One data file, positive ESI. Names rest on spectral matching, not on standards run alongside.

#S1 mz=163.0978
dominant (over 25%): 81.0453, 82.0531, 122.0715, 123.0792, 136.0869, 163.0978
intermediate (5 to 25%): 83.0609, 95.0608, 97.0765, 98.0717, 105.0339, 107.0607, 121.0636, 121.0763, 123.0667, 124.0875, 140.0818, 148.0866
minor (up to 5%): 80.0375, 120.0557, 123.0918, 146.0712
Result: Peaks explained: 136.0869 C7H10N3+, 122.0715 C6H8N3+, 81.0453 C4H5N2+. Composition C8H11N4+; not identified further. RT = 407 s

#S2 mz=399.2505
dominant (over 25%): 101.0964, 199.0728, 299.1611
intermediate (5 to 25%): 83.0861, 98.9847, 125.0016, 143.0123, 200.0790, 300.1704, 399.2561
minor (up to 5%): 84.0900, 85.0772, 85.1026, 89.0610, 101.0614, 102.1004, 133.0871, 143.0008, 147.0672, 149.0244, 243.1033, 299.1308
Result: Peaks explained: 299.1611 C12H28O6P+, 199.0728 C6H16O5P+, 101.0964 C6H13O+, 83.0861 C6H11+. Formula C18H39O7P, ion [M+H]+. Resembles Tri(butoxyethyl)phosphate (CCCCOCCOP(=O)(OCCOCCCC)OCCOCCCC) but not peak for peak; possibly an isomer. RT = 408 s

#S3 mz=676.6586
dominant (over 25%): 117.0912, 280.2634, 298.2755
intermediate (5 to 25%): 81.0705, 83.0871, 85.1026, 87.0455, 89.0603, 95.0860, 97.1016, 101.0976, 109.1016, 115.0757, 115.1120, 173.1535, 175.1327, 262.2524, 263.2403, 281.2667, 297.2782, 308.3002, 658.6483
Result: Main product ions: 298.2755 C18H36NO2+, 280.2634 C18H34NO+, 173.1535 C10H21O2+, 117.0912 C6H13O2+. Likely formula C44H85NO3 ([M+H]+, ion C44H86NO3+). RT = 411 s

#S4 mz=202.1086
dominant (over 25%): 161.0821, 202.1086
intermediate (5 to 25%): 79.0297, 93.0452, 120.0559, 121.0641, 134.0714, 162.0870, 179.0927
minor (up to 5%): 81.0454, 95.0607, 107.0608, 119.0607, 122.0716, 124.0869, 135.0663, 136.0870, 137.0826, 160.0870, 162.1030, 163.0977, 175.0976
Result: Assigned ions: 161.0821 C8H9N4+, 134.0714 C7H8N3+, 120.0559 C6H6N3+, 93.0452 C5H5N2+. Composition C10H12N5+; not identified further. RT = 411 s

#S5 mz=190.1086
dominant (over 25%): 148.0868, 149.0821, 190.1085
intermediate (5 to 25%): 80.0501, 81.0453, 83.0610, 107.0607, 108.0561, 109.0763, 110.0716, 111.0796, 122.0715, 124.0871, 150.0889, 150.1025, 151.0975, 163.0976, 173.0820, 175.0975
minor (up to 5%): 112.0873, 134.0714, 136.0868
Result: Peaks explained: 149.0821 C7H9N4+, 148.0868 C8H10N3+, 110.0716 C5H8N3+, 108.0561 C5H6N3+, 107.0607 C6H7N2+, 80.0501 C5H6N+. Composition C9H12N5+; not identified further. RT = 412 s

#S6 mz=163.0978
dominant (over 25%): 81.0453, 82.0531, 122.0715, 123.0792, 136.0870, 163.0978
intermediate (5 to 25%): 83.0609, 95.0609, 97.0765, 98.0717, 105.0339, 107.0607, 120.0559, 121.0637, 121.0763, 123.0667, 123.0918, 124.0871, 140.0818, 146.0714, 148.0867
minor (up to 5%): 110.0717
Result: Main product ions: 136.0870 C7H10N3+, 122.0715 C6H8N3+, 81.0453 C4H5N2+. Composition C8H11N4+; not identified further. RT = 413 s

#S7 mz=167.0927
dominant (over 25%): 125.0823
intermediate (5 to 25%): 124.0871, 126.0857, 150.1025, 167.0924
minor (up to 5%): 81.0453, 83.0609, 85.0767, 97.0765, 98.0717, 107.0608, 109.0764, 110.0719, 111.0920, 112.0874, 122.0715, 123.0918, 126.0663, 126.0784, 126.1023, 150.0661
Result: Peaks explained: 125.0823 C5H9N4+, 124.0871 C6H10N3+, 109.0764 C6H9N2+. Likely formula C7H10N4O ([M+H]+, ion C7H11N4O+). Class: Organonitrogen compounds. RT = 413 s.
Candidates for C7H10N4O [M+H]+, with the chance of each: CC(=O)Nc1nc(C)nc(C)n1 (in silico): 6%; CC(=O)Nc1nnc(C)c(C)n1 (in silico): 5%; N-[6-(methylamino)pyrimidin-4-yl]acetamide, CNc1cc(NC(C)=O)ncn1: 4%; other: 85%

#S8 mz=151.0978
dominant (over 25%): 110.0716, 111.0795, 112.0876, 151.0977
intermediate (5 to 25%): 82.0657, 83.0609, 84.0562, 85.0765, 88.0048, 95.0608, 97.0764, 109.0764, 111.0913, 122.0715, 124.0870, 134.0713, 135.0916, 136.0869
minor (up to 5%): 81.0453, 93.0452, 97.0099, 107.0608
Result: Assigned ions: 112.0876 C5H10N3+, 111.0913 C6H11N2+, 110.0716 C5H8N3+, 109.0764 C6H9N2+. Composition C7H11N4+; not identified further. RT = 413 s

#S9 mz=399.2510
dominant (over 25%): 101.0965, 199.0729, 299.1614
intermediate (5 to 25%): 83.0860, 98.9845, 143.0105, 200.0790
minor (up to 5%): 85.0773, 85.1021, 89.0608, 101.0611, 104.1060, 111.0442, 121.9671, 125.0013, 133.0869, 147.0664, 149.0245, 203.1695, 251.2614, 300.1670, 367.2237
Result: Assigned ions: 299.1614 C12H28O6P+, 199.0729 C6H16O5P+. Level 3: C18H39O7P | [M+H]+ | Tri(butoxyethyl)phosphate or isomer | CCCCOCCOP(=O)(OCCOCCCC)OCCOCCCC. RT = 414 s

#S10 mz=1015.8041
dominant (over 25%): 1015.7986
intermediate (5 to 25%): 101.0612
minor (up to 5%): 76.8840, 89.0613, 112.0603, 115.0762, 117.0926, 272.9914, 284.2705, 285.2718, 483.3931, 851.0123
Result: Unassigned. RT = 417 s

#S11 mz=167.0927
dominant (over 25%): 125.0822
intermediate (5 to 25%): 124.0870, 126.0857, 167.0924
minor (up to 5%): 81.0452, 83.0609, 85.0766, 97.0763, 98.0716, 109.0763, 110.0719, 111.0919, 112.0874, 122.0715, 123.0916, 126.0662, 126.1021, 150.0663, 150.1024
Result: Fragments: 125.0822 C5H9N4+, 124.0870 C6H10N3+, 109.0763 C6H9N2+. Composition C7H11N4O+; not identified further. Class: Organonitrogen compounds. RT = 420 s

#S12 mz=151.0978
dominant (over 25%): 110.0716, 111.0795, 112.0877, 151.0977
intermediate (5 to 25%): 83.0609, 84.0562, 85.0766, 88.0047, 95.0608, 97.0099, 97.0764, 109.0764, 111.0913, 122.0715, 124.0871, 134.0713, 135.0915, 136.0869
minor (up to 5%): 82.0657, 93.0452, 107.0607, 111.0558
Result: Fragment formulas: 112.0877 C5H10N3+, 111.0913 C6H11N2+, 110.0716 C5H8N3+, 109.0764 C6H9N2+. Composition C7H11N4+; not identified further. RT = 421 s

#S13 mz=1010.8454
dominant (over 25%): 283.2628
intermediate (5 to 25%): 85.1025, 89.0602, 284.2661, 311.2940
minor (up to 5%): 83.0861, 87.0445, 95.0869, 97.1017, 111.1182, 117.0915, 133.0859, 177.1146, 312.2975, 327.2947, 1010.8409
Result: No confident match or formula. RT = 423 s

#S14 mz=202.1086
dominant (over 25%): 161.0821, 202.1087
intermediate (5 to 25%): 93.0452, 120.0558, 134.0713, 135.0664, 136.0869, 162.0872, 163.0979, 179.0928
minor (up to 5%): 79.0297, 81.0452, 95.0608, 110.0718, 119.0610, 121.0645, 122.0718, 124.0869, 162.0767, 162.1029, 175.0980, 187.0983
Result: Assigned ions: 161.0821 C8H9N4+, 120.0558 C6H6N3+. Composition C10H12N5+; not identified further. RT = 424 s

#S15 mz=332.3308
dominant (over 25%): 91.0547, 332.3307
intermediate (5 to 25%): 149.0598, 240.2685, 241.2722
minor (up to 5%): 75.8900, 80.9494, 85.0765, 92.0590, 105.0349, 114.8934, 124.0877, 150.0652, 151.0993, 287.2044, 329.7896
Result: Peaks explained: 240.2685 C16H34N+, 91.0547 C7H7+. Composition C23H42N+; not identified further. RT = 425 s

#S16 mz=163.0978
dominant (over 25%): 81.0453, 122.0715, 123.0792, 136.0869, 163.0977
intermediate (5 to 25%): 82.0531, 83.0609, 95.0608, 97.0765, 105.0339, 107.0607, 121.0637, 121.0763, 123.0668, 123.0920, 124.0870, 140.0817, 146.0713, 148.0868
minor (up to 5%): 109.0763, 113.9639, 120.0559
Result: Fragments: 136.0869 C7H10N3+, 122.0715 C6H8N3+, 95.0608 C5H7N2+, 81.0453 C4H5N2+. Composition C8H11N4+; not identified further. RT = 425 s

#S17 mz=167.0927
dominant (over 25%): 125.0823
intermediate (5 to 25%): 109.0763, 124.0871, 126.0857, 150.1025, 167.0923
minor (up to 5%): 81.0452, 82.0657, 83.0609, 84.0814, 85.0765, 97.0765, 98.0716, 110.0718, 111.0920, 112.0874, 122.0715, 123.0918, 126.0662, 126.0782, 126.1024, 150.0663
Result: Fragments: 125.0823 C5H9N4+, 124.0871 C6H10N3+, 109.0763 C6H9N2+. Likely formula C7H10N4O ([M+H]+, ion C7H11N4O+). RT = 425 s.
Candidates for C7H10N4O [M+H]+, with the chance of each: CC(=O)Nc1nc(C)nc(C)n1 (in silico): 6%; CC(=O)Nc1nnc(C)c(C)n1 (in silico): 5%; N-[6-(methylamino)pyrimidin-4-yl]acetamide, CNc1cc(NC(C)=O)ncn1: 4%; other: 85%

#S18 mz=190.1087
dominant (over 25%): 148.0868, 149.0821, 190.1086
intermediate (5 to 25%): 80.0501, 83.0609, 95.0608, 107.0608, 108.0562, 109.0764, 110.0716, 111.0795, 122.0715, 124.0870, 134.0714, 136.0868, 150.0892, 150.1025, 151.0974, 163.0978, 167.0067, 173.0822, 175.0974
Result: Fragment formulas: 149.0821 C7H9N4+, 148.0868 C8H10N3+. Composition C9H12N5+; not identified further. RT = 427 s

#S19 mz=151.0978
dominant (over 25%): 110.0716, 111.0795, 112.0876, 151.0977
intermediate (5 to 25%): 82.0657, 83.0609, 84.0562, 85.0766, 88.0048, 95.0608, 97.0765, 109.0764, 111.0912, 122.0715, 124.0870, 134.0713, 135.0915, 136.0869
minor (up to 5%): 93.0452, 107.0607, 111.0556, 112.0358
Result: Fragments: 112.0876 C5H10N3+, 110.0716 C5H8N3+, 109.0764 C6H9N2+. Composition C7H11N4+; not identified further. RT = 428 s

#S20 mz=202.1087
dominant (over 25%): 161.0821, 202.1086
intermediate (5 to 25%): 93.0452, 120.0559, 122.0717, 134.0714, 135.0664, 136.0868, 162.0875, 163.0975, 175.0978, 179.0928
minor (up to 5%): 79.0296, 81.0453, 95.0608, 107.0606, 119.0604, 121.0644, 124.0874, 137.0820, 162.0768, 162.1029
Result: Assigned ions: 161.0821 C8H9N4+, 134.0714 C7H8N3+, 120.0559 C6H6N3+, 93.0452 C5H5N2+. Composition C10H12N5+; not identified further. RT = 430 s

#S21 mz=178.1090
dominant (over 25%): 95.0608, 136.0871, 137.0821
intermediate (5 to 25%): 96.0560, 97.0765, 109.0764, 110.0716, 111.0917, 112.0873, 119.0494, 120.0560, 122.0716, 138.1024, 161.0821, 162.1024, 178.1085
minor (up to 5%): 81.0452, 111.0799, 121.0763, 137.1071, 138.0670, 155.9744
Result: Composition C8H12N5+; not identified further. RT = 430 s

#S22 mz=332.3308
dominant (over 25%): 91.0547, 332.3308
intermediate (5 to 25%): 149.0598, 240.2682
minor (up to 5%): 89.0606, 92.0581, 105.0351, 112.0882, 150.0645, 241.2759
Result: Assigned ions: 240.2682 C16H34N+, 91.0547 C7H7+. Composition C23H42N+; not identified further. RT = 430 s

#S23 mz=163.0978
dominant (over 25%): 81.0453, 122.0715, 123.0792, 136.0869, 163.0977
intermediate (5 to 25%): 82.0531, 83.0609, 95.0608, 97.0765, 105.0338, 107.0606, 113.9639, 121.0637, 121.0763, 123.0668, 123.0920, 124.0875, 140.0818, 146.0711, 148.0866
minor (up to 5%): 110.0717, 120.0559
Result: Main product ions: 136.0869 C7H10N3+, 124.0875 C6H10N3+, 122.0715 C6H8N3+, 95.0608 C5H7N2+, 83.0609 C4H7N2+, 81.0453 C4H5N2+. Composition C8H11N4+; not identified further. RT = 431 s

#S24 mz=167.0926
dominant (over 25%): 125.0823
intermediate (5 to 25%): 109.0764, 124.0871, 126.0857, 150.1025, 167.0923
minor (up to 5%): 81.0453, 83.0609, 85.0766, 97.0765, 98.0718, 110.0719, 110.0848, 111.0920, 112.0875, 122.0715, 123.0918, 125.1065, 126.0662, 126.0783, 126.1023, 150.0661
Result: Likely formula C7H10N4O ([M+H]+, ion C7H11N4O+). Class: Organonitrogen compounds. RT = 432 s.
Candidates for C7H10N4O [M+H]+, with the chance of each: CC(=O)Nc1nc(C)nc(C)n1 (in silico): 6%; CC(=O)Nc1nnc(C)c(C)n1 (in silico): 5%; N-[6-(methylamino)pyrimidin-4-yl]acetamide, CNc1cc(NC(C)=O)ncn1: 4%; other: 85%

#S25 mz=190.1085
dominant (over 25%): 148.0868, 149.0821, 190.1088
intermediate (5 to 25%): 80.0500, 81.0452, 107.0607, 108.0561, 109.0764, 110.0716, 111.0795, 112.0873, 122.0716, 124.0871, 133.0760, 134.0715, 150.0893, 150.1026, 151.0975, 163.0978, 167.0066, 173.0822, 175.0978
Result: Composition C9H12N5+; not identified further. RT = 433 s

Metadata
Organism or sample type: Homo sapiens
Acquired on: Q Exactive
Preparation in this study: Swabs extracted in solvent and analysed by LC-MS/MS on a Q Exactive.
Run details: material: skin swab
Title: MS Group 3 through 3
